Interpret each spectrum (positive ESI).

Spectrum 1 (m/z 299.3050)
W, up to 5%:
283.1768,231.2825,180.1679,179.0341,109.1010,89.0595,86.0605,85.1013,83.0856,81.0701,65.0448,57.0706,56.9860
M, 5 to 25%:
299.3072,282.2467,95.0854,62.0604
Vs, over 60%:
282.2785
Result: C18H39N2O+; most likely C18H38N2O as [M+H]+. No structure assigned. Retention 366 s.
Ranked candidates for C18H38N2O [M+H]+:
- N-(2-aminoethyl)hexadecanamide, CCCCCCCCCCCCCCCC(=O)NCCN (0.45)
- none of these (0.55)
Annotated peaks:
- 62.0604 C2H8NO+
- 81.0701 C6H9+
- 86.0605 C4H8NO+
- 95.0854 C7H11+
- 282.2785 C18H36NO+
- 299.3072 C18H39N2O+ (precursor)

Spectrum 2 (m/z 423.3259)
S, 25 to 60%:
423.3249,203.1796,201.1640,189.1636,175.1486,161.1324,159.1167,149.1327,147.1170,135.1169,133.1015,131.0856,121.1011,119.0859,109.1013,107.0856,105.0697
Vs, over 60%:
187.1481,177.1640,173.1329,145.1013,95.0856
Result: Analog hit: 3-Hydroxy-11-ursen-28,13-olide | CC1CCC23CCC4(C)C5(C)CCC6C(C)(C)C(O)CCC6(C)C5C=CC4(OC2=O)C3C1C | [M+H-H2O]+ | delta -14.0157 | -CH2. 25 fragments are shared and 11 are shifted. Ion formula C29H43O2+. The link is tentative. Retention 356 s.
Annotated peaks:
- 95.0856 C7H11+
- 105.0697 C8H9+
- 107.0856 C8H11+
- 109.1013 C8H13+
- 119.0859 C9H11+
- 121.1011 C9H13+
- 131.0856 C10H11+
- 133.1015 C10H13+
- 135.1169 C10H15+
- 145.1013 C11H13+
- 147.1170 C11H15+
- 149.1327 C11H17+
- 159.1167 C12H15+
- 161.1324 C12H17+
- 173.1329 C13H17+
- 175.1486 C13H19+
- 177.1640 C13H21+
- 187.1481 C14H19+
- 189.1636 C14H21+
- 201.1640 C15H21+
- 203.1796 C15H23+
- 423.3249 C29H43O2+ (precursor)

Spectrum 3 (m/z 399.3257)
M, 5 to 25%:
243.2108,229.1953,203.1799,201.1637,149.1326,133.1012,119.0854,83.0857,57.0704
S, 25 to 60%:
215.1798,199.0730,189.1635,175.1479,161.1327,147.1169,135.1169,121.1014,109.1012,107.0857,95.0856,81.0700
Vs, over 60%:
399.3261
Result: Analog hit: ChenoDeoxyCholic acid | CC(CCC(=O)O)C1CCC2C3C(O)CC4CC(O)CCC4(C)C3CCC12C | [M+H-2H2O]+ | delta +42.0470 | +C3H6. 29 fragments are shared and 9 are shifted. Ion formula C27H43O2+. Treat the relationship as a lead only. Retention 399 s.
Annotated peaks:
- 81.0700 C6H9+
- 83.0857 C6H11+
- 95.0856 C7H11+
- 107.0857 C8H11+
- 109.1012 C8H13+
- 119.0854 C9H11+
- 121.1014 C9H13+
- 133.1012 C10H13+
- 135.1169 C10H15+
- 147.1169 C11H15+
- 149.1326 C11H17+
- 161.1327 C12H17+
- 175.1479 C13H19+
- 189.1635 C14H21+
- 201.1637 C15H21+
- 203.1799 C15H23+
- 215.1798 C16H23+
- 229.1953 C17H25+
- 243.2108 C18H27+
- 399.3261 C27H43O2+ (precursor)

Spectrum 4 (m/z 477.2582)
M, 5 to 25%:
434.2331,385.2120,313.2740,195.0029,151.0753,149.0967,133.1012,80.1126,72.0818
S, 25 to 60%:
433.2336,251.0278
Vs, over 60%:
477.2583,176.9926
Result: C21H43NaO8P+; most likely C21H43O8P as [M+Na]+. No structure assigned. Class: Glycerophospholipids. This ion alone may not settle the call. Retention 370 s.
Annotated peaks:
- 133.1012 C10H13+
- 149.0967 C10H13O+
- 151.0753 C9H11O2+
- 176.9926 C3H7NaO5P+
- 195.0029 C3H9NaO6P+
- 313.2740 C19H37O3+
- 385.2120 C18H35NaO5P+
- 477.2583 C21H43NaO8P+ (precursor)

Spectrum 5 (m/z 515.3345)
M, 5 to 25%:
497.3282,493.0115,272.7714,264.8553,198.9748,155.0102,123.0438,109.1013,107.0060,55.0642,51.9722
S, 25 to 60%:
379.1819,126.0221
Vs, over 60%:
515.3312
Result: No annotation. Retention 371 s.

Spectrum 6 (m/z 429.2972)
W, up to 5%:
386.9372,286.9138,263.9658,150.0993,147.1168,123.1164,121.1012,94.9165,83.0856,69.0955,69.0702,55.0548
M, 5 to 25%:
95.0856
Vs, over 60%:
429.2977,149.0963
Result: The ion is C25H42NaO4+. This ion alone may not settle the call. Retention 401 s.
Annotated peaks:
- 95.0856 C7H11+
- 149.0963 C10H13O+
- 429.2977 C25H42NaO4+ (precursor)

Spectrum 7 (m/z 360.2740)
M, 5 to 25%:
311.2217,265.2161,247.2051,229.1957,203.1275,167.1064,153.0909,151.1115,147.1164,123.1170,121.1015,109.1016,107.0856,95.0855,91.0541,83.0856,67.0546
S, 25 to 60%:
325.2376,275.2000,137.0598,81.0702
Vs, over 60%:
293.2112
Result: C19H38NO5+; most likely C19H34O5 as [M+NH4]+. No structure assigned. Retention 360 s.
Annotated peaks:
- 67.0546 C5H7+
- 81.0702 C6H9+
- 83.0856 C6H11+
- 91.0541 C7H7+
- 95.0855 C7H11+
- 107.0856 C8H11+
- 109.1016 C8H13+
- 121.1015 C9H13+
- 123.1170 C9H15+
- 137.0598 C8H9O2+
- 147.1164 C11H15+
- 151.1115 C10H15O+
- 153.0909 C9H13O2+
- 167.1064 C10H15O2+
- 203.1275 C10H19O4+
- 229.1957 C17H25+
- 247.2051 C17H27O+
- 265.2161 C17H29O2+
- 275.2000 C18H27O2+
- 293.2112 C18H29O3+
- 311.2217 C18H31O4+
- 325.2376 C19H33O4+

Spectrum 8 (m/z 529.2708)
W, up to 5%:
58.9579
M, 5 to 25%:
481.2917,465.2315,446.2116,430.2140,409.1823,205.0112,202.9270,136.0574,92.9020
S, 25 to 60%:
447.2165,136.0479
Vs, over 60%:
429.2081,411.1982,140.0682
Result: Unassigned. Retention 346 s.

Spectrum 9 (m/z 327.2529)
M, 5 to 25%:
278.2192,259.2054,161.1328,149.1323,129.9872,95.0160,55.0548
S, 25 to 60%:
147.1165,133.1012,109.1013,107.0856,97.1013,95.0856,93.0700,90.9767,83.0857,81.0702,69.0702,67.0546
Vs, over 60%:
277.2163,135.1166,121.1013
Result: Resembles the [M+H-H2O]+ spectrum of FA 18:1;O methyl ester (m/z 295.2632); the precursor differs by +O2. (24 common, 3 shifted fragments) Ion formula C19H35O4+. Treat the relationship as a lead only. Retention 426 s.
Annotated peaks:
- 55.0548 C4H7+
- 67.0546 C5H7+
- 69.0702 C5H9+
- 81.0702 C6H9+
- 83.0857 C6H11+
- 93.0700 C7H9+
- 95.0856 C7H11+
- 97.1013 C7H13+
- 107.0856 C8H11+
- 109.1013 C8H13+
- 121.1013 C9H13+
- 133.1012 C10H13+
- 135.1166 C10H15+
- 147.1165 C11H15+
- 149.1323 C11H17+
- 161.1328 C12H17+
- 277.2163 C18H29O2+

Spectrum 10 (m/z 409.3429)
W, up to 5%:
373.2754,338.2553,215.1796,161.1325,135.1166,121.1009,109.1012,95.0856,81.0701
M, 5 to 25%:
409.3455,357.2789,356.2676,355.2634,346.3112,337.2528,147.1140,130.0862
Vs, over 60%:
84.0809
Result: C24H45N2O3+; most likely C24H44N2O3 as [M+H]+. No structure assigned. Class: Carboxylic acids and derivatives. Retention 354 s.
Annotated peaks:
- 84.0809 C5H10N+
- 109.1012 C8H13+
- 130.0862 C6H12NO2+
- 346.3112 C23H40NO+
- 409.3455 C24H45N2O3+ (precursor)

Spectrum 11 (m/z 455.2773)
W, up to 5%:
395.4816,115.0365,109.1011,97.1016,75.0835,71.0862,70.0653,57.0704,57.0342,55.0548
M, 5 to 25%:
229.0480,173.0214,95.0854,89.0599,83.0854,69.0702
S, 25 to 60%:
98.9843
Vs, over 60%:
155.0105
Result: C21H44O8P+; most likely C21H43O8P as [M+H]+. No structure assigned. Class: Glycerophospholipids. Retention 401 s.
Annotated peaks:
- 69.0702 C5H9+
- 83.0854 C6H11+
- 89.0599 C4H9O2+
- 95.0854 C7H11+
- 97.1016 C7H13+
- 98.9843 H4O4P+
- 155.0105 C3H8O5P+
- 173.0214 C3H10O6P+
- 229.0480 C6H14O7P+

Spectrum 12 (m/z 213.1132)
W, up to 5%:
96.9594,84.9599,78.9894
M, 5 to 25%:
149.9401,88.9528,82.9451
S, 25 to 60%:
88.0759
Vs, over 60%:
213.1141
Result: No confident match or formula. Retention 421 s.

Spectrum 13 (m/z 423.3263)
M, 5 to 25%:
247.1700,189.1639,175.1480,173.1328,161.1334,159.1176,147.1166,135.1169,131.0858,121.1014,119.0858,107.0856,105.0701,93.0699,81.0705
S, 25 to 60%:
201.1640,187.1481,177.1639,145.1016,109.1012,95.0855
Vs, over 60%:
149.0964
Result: The ion is C29H43O2+. Retention 398 s.
Annotated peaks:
- 81.0705 C6H9+
- 93.0699 C7H9+
- 95.0855 C7H11+
- 105.0701 C8H9+
- 107.0856 C8H11+
- 109.1012 C8H13+
- 119.0858 C9H11+
- 121.1014 C9H13+
- 131.0858 C10H11+
- 135.1169 C10H15+
- 145.1016 C11H13+
- 147.1166 C11H15+
- 149.0964 C10H13O+
- 159.1176 C12H15+
- 161.1334 C12H17+
- 173.1328 C13H17+
- 175.1480 C13H19+
- 177.1639 C13H21+
- 187.1481 C14H19+
- 189.1639 C14H21+
- 201.1640 C15H21+
- 247.1700 C16H23O2+
